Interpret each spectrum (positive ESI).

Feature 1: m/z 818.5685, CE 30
184.0732 100 C5H15NO4P+
Result: Ion C47H81NO8P+, likely [M+H]+ of C47H80NO8P; structure open. Class: Glycerophospholipids. (p = 0.94). Eluted at 8.9 min.

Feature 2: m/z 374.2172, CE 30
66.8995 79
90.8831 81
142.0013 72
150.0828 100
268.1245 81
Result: Not annotated. Eluted at 8.9 min.

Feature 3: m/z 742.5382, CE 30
184.0731 100 C5H15NO4P+
Result: Ion C41H77NO8P+, likely [M+H]+ of C41H76NO8P; structure open. Class: Glycerophospholipids. (p = 0.98). Eluted at 8.9 min.

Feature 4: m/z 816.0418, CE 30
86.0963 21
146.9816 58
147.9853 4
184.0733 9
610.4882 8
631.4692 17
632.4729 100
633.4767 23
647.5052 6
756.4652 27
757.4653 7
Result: No annotation. Eluted at 8.9 min.

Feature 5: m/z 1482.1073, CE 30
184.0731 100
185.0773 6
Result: Unknown. Eluted at 8.9 min.

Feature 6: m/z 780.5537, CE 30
184.0733 100 C5H15NO4P+
Result: Ion C44H79NO8P+, likely [M+H]+ of C44H78NO8P; structure open. Class: Glycerophospholipids. (p = 1.00). Eluted at 8.9 min.

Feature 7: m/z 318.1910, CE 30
97.0647 97 C6H9O+
99.0440 100 C5H7O2+
101.0597 59 C5H9O2+
115.0751 70 C6H11O2+
Result: The ion is C15H28NO6+. (p = 0.95). Eluted at 8.9 min.

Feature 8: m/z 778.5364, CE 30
83.0020 9
91.0097 8
170.0578 18 C4H13NO4P+
184.0733 100 C5H15NO4P+
352.8047 8
480.0150 9
609.4901 34 C43H63NO+•
630.2296 9
685.7148 8
Result: Fragments are those of a phosphatidylcholine. Mass fits PC 36:6, C44H76NO8P, as [M+H]+. Eluted at 8.9 min.

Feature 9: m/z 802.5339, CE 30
86.0965 35 C5H12N+
146.9814 77 C2H5NaO4P+
184.0733 100
344.8902 8
597.4778 12
607.4673 11
619.4677 97
620.4653 11
631.4700 10
743.4665 32
802.5385 16 C44H78NNaO8P+ (precursor)
Result: The ion is C44H78NNaO8P+. Class: Glycerophospholipids. (p = 0.99). Eluted at 8.9 min.

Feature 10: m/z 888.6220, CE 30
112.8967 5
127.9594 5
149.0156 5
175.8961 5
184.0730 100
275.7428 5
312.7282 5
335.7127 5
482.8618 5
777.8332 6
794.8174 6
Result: No annotation. Eluted at 8.9 min.

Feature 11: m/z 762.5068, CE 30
81.0698 26 C6H9+
93.0696 16 C7H9+
95.0855 26 C7H11+
107.0845 12 C8H11+
109.1012 13 C8H13+
112.1186 7
117.0706 9 C9H9+
119.0853 13 C9H11+
131.0858 15 C10H11+
133.1013 9 C10H13+
135.1174 12 C10H15+
161.1327 9 C12H17+
184.0732 40 C5H15NO4P+
247.1459 8 C12H24O3P+
263.2349 11
337.2736 65 C21H37O3+
587.5374 11 C39H71O3+
615.6258 12
621.4865 100 C41H65O4+
Result: The ion is C43H73NO8P+. Class: Glycerophospholipids. (p = 1.00). Eluted at 8.9 min.

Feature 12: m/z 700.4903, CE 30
79.0459 9
81.0697 8 C6H9+
83.0860 8 C6H11+
95.0855 11 C7H11+
112.1492 11
209.0815 8
241.7641 9
424.0763 10
559.4725 100 C36H63O4+
560.4849 11
Result: [M+H]+ of PE 33:3, C38H70NO8P (rule-based lipid annotation). Eluted at 8.9 min.

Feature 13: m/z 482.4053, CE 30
89.0596 100
133.0857 79
154.1075 33
253.1492 41
283.1746 79 C12H27O7+
379.7316 36
448.9301 37
Result: Ion C25H56NO7+, likely [M+NH4]+ of C25H52O7; structure open. Class: Organooxygen compounds. (p = 0.94). Eluted at 8.9 min.
Possible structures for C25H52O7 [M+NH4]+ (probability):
- 0.30 CCCCCCCCCCCCCOCCOCCOCCOCCOCCOCCO
- 0.04 CCCCCCCCCCCC(C)OCCOCCOCCOCCOCCOCCO (in silico)
- 0.03 CC(C)CCCCCCCCCCOCCOCCOCCOCCOCCOCCO
- 0.63 not listed

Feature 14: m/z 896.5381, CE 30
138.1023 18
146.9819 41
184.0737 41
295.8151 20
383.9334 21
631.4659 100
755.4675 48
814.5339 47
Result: No confident match or formula. Eluted at 9.0 min.

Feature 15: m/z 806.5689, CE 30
184.0734 100 C5H15NO4P+
Result: [M+H]+ of PC 38:6, C46H80NO8P. (p = 0.96). Eluted at 9.0 min.

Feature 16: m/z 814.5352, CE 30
86.0963 17 C5H12N+
146.9817 48 C2H5NaO4P+
184.0731 10
325.2743 7
609.4855 10
631.4697 100
632.4740 9
755.4620 27 C42H69NaO8P+ (loss of C3H9N)
814.5366 14 C45H78NNaO8P+ (precursor)
Result: Ion C45H78NNaO8P+, likely [M+Na]+ of C45H78NO8P; structure open. (p = 0.99). Eluted at 9.0 min.

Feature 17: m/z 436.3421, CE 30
143.8537 24
149.0234 100 C8H5O3+
242.0343 22
376.3285 22
Result: The ion is C26H46NO4+. Class: Benzene and substituted derivatives. (p = 0.90). Eluted at 9.0 min.

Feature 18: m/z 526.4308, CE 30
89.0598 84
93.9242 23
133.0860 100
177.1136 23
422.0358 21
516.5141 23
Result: The ion is C27H60NO8+. (p = 0.99). Eluted at 9.0 min.

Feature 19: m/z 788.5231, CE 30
93.0696 6 C7H9+
95.0851 6 C7H11+
107.0854 5 C8H11+
119.0859 4 C9H11+
184.0732 100 C5H15NO4P+
363.2919 12 C26H37N+•
647.5006 29
730.5341 6
Result: The ion is C45H75NO8P+. (p = 1.00). Eluted at 9.0 min.

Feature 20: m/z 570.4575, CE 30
69.0670 23
89.0597 100 C4H9O2+
108.9468 22
133.0858 95 C6H13O3+
177.1120 29 C8H17O4+
273.0338 28
Result: Ion C29H64NO9+, likely [M+NH4]+ of C29H60O9; structure open. Class: Organooxygen compounds. (p = 0.91). Eluted at 9.0 min.
Possible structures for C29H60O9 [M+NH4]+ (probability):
- 0.26 CCCCCCCCCCCC(C)OCCOCCOCCOCCOCCOCCOCCOCCO
- 0.14 CCCCCCCCCCCCCOCCOCCOCCOCCOCCOCCOCCOCCO
- 0.04 CCCCCCCCCCC(CC)OCCOCCOCCOCCOCCOCCOCCOCCO (in silico)
- 0.03 CCCCCCC(CCCCCC)OCCOCCOCCOCCOCCOCCOCCOCCO (in silico)
- 0.53 not listed

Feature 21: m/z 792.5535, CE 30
184.0733 100 C5H15NO4P+
Result: Best ion formula, uncertain: C45H79NO8P+. Eluted at 9.0 min.

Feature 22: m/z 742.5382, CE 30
184.0731 100 C5H15NO4P+
Result: Ion C41H77NO8P+, likely [M+H]+ of C41H76NO8P; structure open. (p = 0.98). Eluted at 9.0 min.

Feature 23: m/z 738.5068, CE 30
81.0699 8 C6H9+
83.9936 6
95.0854 12 C7H11+
119.0851 7 C9H11+
121.1017 10 C9H13+
123.1168 7 C9H15+
133.1011 6 C10H13+
142.1407 6
183.8686 6
230.8244 5
337.2768 8
344.3882 6
427.1584 6
597.4873 100 C39H65O4+
Result: Fragments are those of a phosphatidylethanolamine. Mass fits PE 36:5, C41H72NO8P, as [M+H]+. Eluted at 9.0 min.

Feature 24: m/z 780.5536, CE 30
184.0733 100 C5H15NO4P+
Result: Ion C44H79NO8P+, likely [M+H]+ of C44H78NO8P; structure open. Class: Glycerophospholipids. (p = 1.00). Eluted at 9.0 min.

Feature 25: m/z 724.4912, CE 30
79.0543 11 C6H7+
81.0701 12 C6H9+
83.0856 11 C6H11+
85.1010 9 C6H13+
95.0853 12 C7H11+
109.1010 13 C8H13+
119.0857 9 C9H11+
123.1167 10 C9H15+
131.0857 13 C10H11+
133.1013 9 C10H13+
159.1171 10 C12H15+
299.2579 49 C18H35O3+
583.4708 100 C38H63O4+
584.4674 11 C37H62NO4+
593.2504 8
Result: PE 35:5, C40H70NO8P, [M+H]+; phosphatidylethanolamine by its class-specific fragments. Eluted at 9.0 min.

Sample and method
Acquired on: Thermo Orbitrap ID-X Tribrid
Study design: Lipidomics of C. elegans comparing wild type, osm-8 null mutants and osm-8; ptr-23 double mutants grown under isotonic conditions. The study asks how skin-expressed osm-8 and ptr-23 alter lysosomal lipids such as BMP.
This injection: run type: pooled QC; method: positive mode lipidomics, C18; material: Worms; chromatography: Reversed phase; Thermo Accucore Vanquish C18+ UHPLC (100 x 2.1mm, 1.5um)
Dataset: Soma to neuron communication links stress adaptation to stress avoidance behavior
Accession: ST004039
